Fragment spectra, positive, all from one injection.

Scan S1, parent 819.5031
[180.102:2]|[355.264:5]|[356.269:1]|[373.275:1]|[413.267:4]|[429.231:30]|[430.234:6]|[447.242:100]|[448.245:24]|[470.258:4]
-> No annotation. RT = 276 s

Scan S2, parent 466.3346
[75.027:100] <C3H7S+>|[81.070:9] <C6H9+>|[92.053:28] <C3H10NS+>|[95.085:6] <C7H11+>|[107.086:6] <C8H11+>|[109.101:5] <C8H13+>|[133.101:5] <C10H13+>|[135.117:5] <C10H15+>|[147.117:6] <C11H15+>|[159.117:5] <C12H15+>|[161.133:9] <C12H17+>|[174.095:6] <C8H16NOS+>|[175.148:6] <C13H19+>|[201.164:7] <C15H21+>|[215.180:6] <C16H23+>|[321.258:7] <C24H33+>|[339.268:9] <C24H35O+>|[395.294:6]|[413.303:6]|[430.314:28] <C27H44NOS+>|[431.317:11]|[448.325:6] <C27H46NO2S+>
-> Ion C27H48NO3S+, likely [M+H]+ of C27H47NO3S; structure open. RT = 277 s.
Possible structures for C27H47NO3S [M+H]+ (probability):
  CSCCNC(=O)CCC(C)C1CCC2C3CCC4CC(O)CCC4(C)C3CC(O)C12C (0.16)
  CSCCNC(=O)CCC(C)C1CCC2C3C(O)CC4CC(O)CCC4(C)C3CCC12C (0.11)
  CSCCNC(=O)CCC(C)C1CCC2C3CC(O)C4CC(O)CCC4(C)C3CCC12C (in silico) (0.03)
  none of these (0.70)

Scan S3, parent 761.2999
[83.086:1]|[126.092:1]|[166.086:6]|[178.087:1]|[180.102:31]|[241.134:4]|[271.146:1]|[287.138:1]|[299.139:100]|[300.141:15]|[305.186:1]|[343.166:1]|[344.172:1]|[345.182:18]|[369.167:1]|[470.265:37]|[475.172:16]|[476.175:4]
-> Unknown. RT = 279 s

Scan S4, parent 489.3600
[69.070:5] <C5H9+>|[81.070:9] <C6H9+>|[93.070:5] <C7H9+>|[95.086:11] <C7H11+>|[107.086:10] <C8H11+>|[109.101:15] <C8H13+>|[119.085:8] <C9H11+>|[121.101:10] <C9H13+>|[123.081:4] <C8H11O+>|[123.117:7] <C9H15+>|[133.102:6] <C10H13+>|[135.117:7] <C10H15+>|[145.102:6] <C11H13+>|[147.118:5] <C11H15+>|[149.096:9] <C10H13O+>|[159.118:5] <C12H15+>|[161.134:4] <C12H17+>|[173.133:5] <C13H17+>|[175.148:4] <C13H19+>|[187.149:4] <C14H19+>|[471.355:5]|[489.359:100] <precursor>
-> Composition C30H49O5+; not identified further. Likely class: Prenol lipids. RT = 280 s

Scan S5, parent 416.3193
[81.070:14] <C6H9+>|[93.070:7] <C7H9+>|[95.086:16] <C7H11+>|[107.086:13] <C8H11+>|[109.101:18] <C8H13+>|[119.086:7] <C9H11+>|[121.101:18] <C9H13+>|[133.101:10] <C10H13+>|[135.117:39] <C10H15+>|[147.117:22] <C11H15+>|[149.133:12] <C11H17+>|[159.117:6] <C12H15+>|[161.133:23] <C12H17+>|[175.148:12] <C13H19+>|[201.164:8] <C15H21+>|[215.180:9] <C16H23+>|[221.154:9] <C14H21O2+>|[247.169:8] <C16H23O2+>|[321.257:7] <C24H33+>|[339.269:17] <C24H35O+>|[357.279:100] <C24H37O2+>|[358.282:28]
-> Composition C26H42NO3+; not identified further. Likely class: Steroids and steroid derivatives. RT = 281 s

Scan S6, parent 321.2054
[81.070:29] <C6H9+>|[95.086:32] <C7H11+>|[107.085:5] <C8H11+>|[121.101:7] <C9H13+>|[135.117:7] <C10H15+>|[137.060:100] <C8H9O2+>|[138.063:7]|[147.117:5] <C11H15+>|[149.133:8] <C11H17+>|[173.132:4] <C13H17+>|[195.138:6] <C12H19O2+>|[213.164:5] <C16H21+>|[229.195:21] <C17H25+>|[230.199:5]|[239.179:6] <C18H23+>|[257.190:33] <C18H25O+>|[258.193:8]|[275.200:46] <C18H27O2+>|[276.203:9]|[285.184:5] <C19H25O2+>|[303.195:6] <C19H27O3+>|[321.206:4] <precursor>
-> Ion C19H29O4+, likely [M+H]+ of C19H28O4; structure open. RT = 282 s

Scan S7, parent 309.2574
[81.070:5] <C6H9+>|[93.070:3] <C7H9+>|[95.086:5] <C7H11+>|[105.070:3] <C8H9+>|[107.086:5] <C8H11+>|[109.101:4] <C8H13+>|[119.086:3] <C9H11+>|[121.101:3] <C9H13+>|[133.101:2] <C10H13+>|[145.101:50] <C11H13+>|[146.104:5]|[147.117:7] <C11H15+>|[149.133:19] <C11H17+>|[159.117:5] <C12H15+>|[161.133:6] <C12H17+>|[187.148:2] <C14H19+>|[199.148:8] <C15H19+>|[201.164:9] <C15H21+>|[213.164:7] <C16H21+>|[215.180:9] <C16H23+>|[227.179:7] <C17H23+>|[309.257:100] <precursor>
-> Composition C23H33+; not identified further. Possibly formed in the source. RT = 284 s

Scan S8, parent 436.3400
[69.070:34] <C5H9+>|[81.070:59] <C6H9+>|[93.070:40] <C7H9+>|[95.086:50] <C7H11+>|[105.070:29] <C8H9+>|[107.086:32] <C8H11+>|[109.101:58] <C8H13+>|[119.086:26] <C9H11+>|[121.101:48] <C9H13+>|[133.101:36] <C10H13+>|[145.101:54] <C11H13+>|[147.117:35] <C11H15+>|[149.096:31] <C10H13O+>|[157.101:30] <C12H13+>|[159.117:43] <C12H15+>|[165.091:28] <C10H13O2+>|[309.256:80] <C23H33+>|[355.263:75] <C24H35O2+>|[373.274:100] <C24H37O3+>|[391.287:32]|[399.321:25]|[436.341:63] <precursor>
-> Composition C26H46NO4+; not identified further. RT = 284 s

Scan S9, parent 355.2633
[81.070:8] <C6H9+>|[95.086:7] <C7H11+>|[107.085:7] <C8H11+>|[109.101:7] <C8H13+>|[121.101:5] <C9H13+>|[145.101:63] <C11H13+>|[146.105:6]|[147.117:10] <C11H15+>|[149.133:27] <C11H17+>|[159.117:8] <C12H15+>|[161.132:6] <C12H17+>|[163.148:6] <C12H19+>|[199.148:12] <C15H19+>|[201.164:6] <C15H21+>|[213.164:8] <C16H21+>|[215.180:8] <C16H23+>|[227.180:5] <C17H23+>|[245.154:8] <C16H21O2+>|[309.257:100] <C23H33+>|[310.260:27]|[337.252:15] <C24H33O+>|[355.263:86] <precursor>
-> Composition C24H35O2+; not identified further. Likely class: Steroids and steroid derivatives. RT = 284 s

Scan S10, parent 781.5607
[81.070:7] <C6H9+>|[95.086:6] <C7H11+>|[98.984:11]|[109.101:6] <C8H13+>|[127.039:6] <C6H7O3+>|[145.101:29] <C11H13+>|[147.117:6] <C11H15+>|[149.133:12] <C11H17+>|[161.133:6] <C12H17+>|[173.021:6]|[215.180:10] <C16H23+>|[309.257:95] <C23H33+>|[310.260:20]|[319.242:9] <C24H31+>|[327.268:8] <C23H35O+>|[337.252:26] <C24H33O+>|[355.264:81] <C24H35O2+>|[356.266:18]|[373.274:100] <C24H37O3+>|[374.277:23]|[391.285:35] <C24H39O4+>|[392.288:8]
-> Composition C48H77O8+; not identified further. Likely class: Steroids and steroid derivatives. RT = 285 s

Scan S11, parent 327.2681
[81.070:23] <C6H9+>|[93.070:15] <C7H9+>|[95.086:19] <C7H11+>|[98.984:42]|[105.070:16] <C8H9+>|[107.086:24] <C8H11+>|[109.101:16] <C8H13+>|[119.086:17] <C9H11+>|[121.101:15] <C9H13+>|[133.101:16] <C10H13+>|[145.101:15] <C11H13+>|[147.117:35] <C11H15+>|[149.133:17] <C11H17+>|[161.133:53] <C12H17+>|[163.148:16] <C12H19+>|[201.164:20] <C15H21+>|[213.164:13] <C16H21+>|[215.180:49] <C16H23+>|[227.180:13] <C17H23+>|[309.257:66] <C23H33+>|[310.261:19]|[327.268:100] <precursor>
-> Composition C23H35O+; not identified further. RT = 286 s.
Possible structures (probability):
  C=C1C=CCC23CCC4C(CCC5CC(O)CCC54C)C2CCC13 as [M+H]+ (0.23)
  C#CC(C)C1CCC2C3CC=C4CC(O)CCC4(C)C3CCC12C as [M+H]+ (0.10)
  C=C=CC(O)C1CCC2C3CCC4CC(O)CCC4(C)C3CCC12C as [M+H-H2O]+ (0.05)
  none of these (0.62)

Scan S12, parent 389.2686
[105.070:5] <C8H9+>|[107.086:6] <C8H11+>|[119.086:6] <C9H11+>|[133.101:6] <C10H13+>|[145.101:25] <C11H13+>|[147.117:68] <C11H15+>|[148.120:8]|[159.117:7] <C12H15+>|[161.132:9] <C12H17+>|[165.127:8] <C11H17O+>|[197.132:6] <C15H17+>|[199.148:10] <C15H19+>|[211.148:8] <C16H19+>|[213.164:11] <C16H21+>|[307.241:15] <C23H31+>|[325.252:100] <C23H33O+>|[326.256:27]|[335.236:14] <C24H31O+>|[353.248:26] <C24H33O2+>|[354.251:8]|[371.258:58] <C24H35O3+>|[372.261:17]
-> Composition C24H37O4+; not identified further. RT = 286 s

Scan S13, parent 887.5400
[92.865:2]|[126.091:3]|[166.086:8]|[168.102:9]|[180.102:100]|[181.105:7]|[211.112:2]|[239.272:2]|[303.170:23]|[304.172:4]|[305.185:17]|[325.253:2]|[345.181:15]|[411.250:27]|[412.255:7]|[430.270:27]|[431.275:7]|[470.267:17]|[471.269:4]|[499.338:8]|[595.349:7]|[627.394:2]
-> Unassigned. RT = 287 s

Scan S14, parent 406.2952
[145.101:11] <C11H13+>|[147.117:31] <C11H15+>|[148.120:3]|[159.117:3]|[161.133:4] <C12H17+>|[165.127:5] <C11H17O+>|[199.148:4] <C15H19+>|[211.148:4] <C16H19+>|[213.164:4]|[229.159:3]|[231.175:2]|[243.138:3]|[307.241:9] <C23H31+>|[325.252:73] <C23H33O+>|[326.256:19]|[335.237:9] <C24H31O+>|[353.248:21] <C24H33O2+>|[354.251:6]|[371.258:100] <C24H35O3+>|[372.262:31]|[389.269:21] <C24H37O4+>|[390.272:6]
-> Ion C24H40NO4+, likely [M+NH4]+ of C24H36O4; structure open. Likely class: Steroids and steroid derivatives. RT = 287 s.
Possible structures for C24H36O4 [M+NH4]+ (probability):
  3,12-Diketocholanic acid, CC(CCC(=O)O)C1CCC2C3CCC4CC(=O)CCC4(C)C3CC(=O)C12C (0.45)
  3,7-Diketocholanic acid, CC(CCC(=O)O)C1CCC2C3C(=O)CC4CC(=O)CCC4(C)C3CCC12C (0.07)
  none of these (0.48)

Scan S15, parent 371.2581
[105.070:8] <C8H9+>|[107.086:7] <C8H11+>|[119.086:7] <C9H11+>|[133.101:9] <C10H13+>|[145.101:34] <C11H13+>|[147.117:95] <C11H15+>|[148.120:10]|[159.117:9] <C12H15+>|[161.133:12] <C12H17+>|[165.127:12] <C11H17O+>|[197.133:9] <C15H17+>|[199.148:14] <C15H19+>|[211.148:11] <C16H19+>|[213.164:11] <C16H21+>|[243.138:5] <C16H19O2+>|[307.241:18] <C23H31+>|[325.252:100] <C23H33O+>|[326.256:28]|[335.237:13] <C24H31O+>|[353.248:21] <C24H33O2+>|[354.251:6]|[371.258:37] <precursor>
-> Composition C24H35O3+; not identified further. Possibly formed in the source. RT = 287 s

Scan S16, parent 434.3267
[69.070:19] <C5H9+>|[81.070:25] <C6H9+>|[93.070:18] <C7H9+>|[95.086:36] <C7H11+>|[107.086:33] <C8H11+>|[109.101:32] <C8H13+>|[119.086:100] <C9H11+>|[120.089:47]|[121.101:23] <C9H13+>|[133.101:16] <C10H13+>|[135.081:32] <C9H11O+>|[135.117:20] <C10H15+>|[136.084:18]|[147.117:27] <C11H15+>|[149.096:27] <C10H13O+>|[159.117:18] <C12H15+>|[161.132:23] <C12H17+>|[165.091:18] <C10H13O2+>|[273.222:23] <C19H29O+>|[397.310:35]|[415.323:17]|[434.328:28] <precursor>
-> Composition C26H44NO4+; not identified further. RT = 287 s

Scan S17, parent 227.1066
[91.054:15] <C7H7+>|[97.029:3] <C5H5O2+>|[103.054:3] <C8H7+>|[105.070:3] <C8H9+>|[117.070:30] <C9H9+>|[121.065:12] <C8H9O+>|[123.044:4] <C7H7O2+>|[129.070:5] <C10H9+>|[131.086:6] <C10H11+>|[135.044:5] <C8H7O2+>|[141.057:3]|[143.086:7] <C11H11+>|[149.060:23] <C9H9O2+>|[150.062:9]|[156.062:4]|[167.086:6] <C13H11+>|[195.080:4] <C14H11O+>|[196.094:4]|[205.098:4]|[209.096:3] <C15H13O+>|[212.083:4] <C14H12O2+•>|[227.107:100] <precursor>
-> Composition C15H15O2+; not identified further. RT = 288 s

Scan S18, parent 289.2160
[81.070:100] <C6H9+>|[93.070:14] <C7H9+>|[95.086:32] <C7H11+>|[107.086:14] <C8H11+>|[109.101:55] <C8H13+>|[119.086:19] <C9H11+>|[121.101:14] <C9H13+>|[133.101:80] <C10H13+>|[134.105:9]|[135.117:85] <C10H15+>|[136.120:11]|[137.096:14] <C9H13O+>|[145.101:42] <C11H13+>|[149.133:38] <C11H17+>|[155.107:18] <C9H15O2+>|[193.123:9] <C12H17O2+>|[207.138:82] <C13H19O2+>|[208.142:10]|[215.180:36] <C16H23+>|[219.138:37] <C14H19O2+>|[243.211:11] <C18H27+>|[289.215:68] <precursor>
-> Composition C19H29O2+; not identified further. RT = 289 s

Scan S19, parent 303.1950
[81.070:5] <C6H9+>|[91.054:4] <C7H7+>|[95.086:8] <C7H11+>|[109.101:8] <C8H13+>|[119.086:3] <C9H11+>|[121.101:23] <C9H13+>|[123.117:6] <C9H15+>|[131.086:4] <C10H11+>|[133.101:7] <C10H13+>|[134.105:3]|[137.096:23] <C9H13O+>|[139.112:11] <C9H15O+>|[147.117:7] <C11H15+>|[149.096:8] <C10H13O+>|[163.112:5] <C11H15O+>|[167.107:5] <C10H15O2+>|[239.180:6] <C18H23+>|[256.214:20]|[257.190:30] <C18H25O+>|[257.220:3]|[258.193:7]|[303.195:100] <precursor>
-> Composition C19H27O3+; not identified further. Likely class: Prenol lipids. RT = 289 s

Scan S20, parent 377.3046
[81.070:35] <C6H9+>|[85.065:67] <C5H9O+>|[95.086:55] <C7H11+>|[107.086:29] <C8H11+>|[109.101:44] <C8H13+>|[121.101:25] <C9H13+>|[131.086:19] <C10H11+>|[133.101:29] <C10H13+>|[135.117:26] <C10H15+>|[145.101:21] <C11H13+>|[147.117:27] <C11H15+>|[149.133:19] <C11H17+>|[159.117:29] <C12H15+>|[161.132:19] <C12H17+>|[173.133:40] <C13H17+>|[213.164:24]|[227.179:21]|[289.216:33] <C19H29O2+>|[323.273:25] <C24H35+>|[341.284:100] <C24H37O+>|[342.287:25]|[359.295:50] <C24H39O2+>
-> Composition C24H41O3+; not identified further. Likely class: Steroids and steroid derivatives. RT = 290 s

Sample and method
Organism or sample type: Rattus norvegicus
Acquired on: Q Exactive
Preparation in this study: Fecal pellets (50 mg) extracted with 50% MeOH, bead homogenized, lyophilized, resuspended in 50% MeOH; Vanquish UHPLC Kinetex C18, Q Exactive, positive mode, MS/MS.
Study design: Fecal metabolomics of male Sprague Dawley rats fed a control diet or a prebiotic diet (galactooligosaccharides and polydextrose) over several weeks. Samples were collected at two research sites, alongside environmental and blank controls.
Material: feces
Project: ONR RatStudy
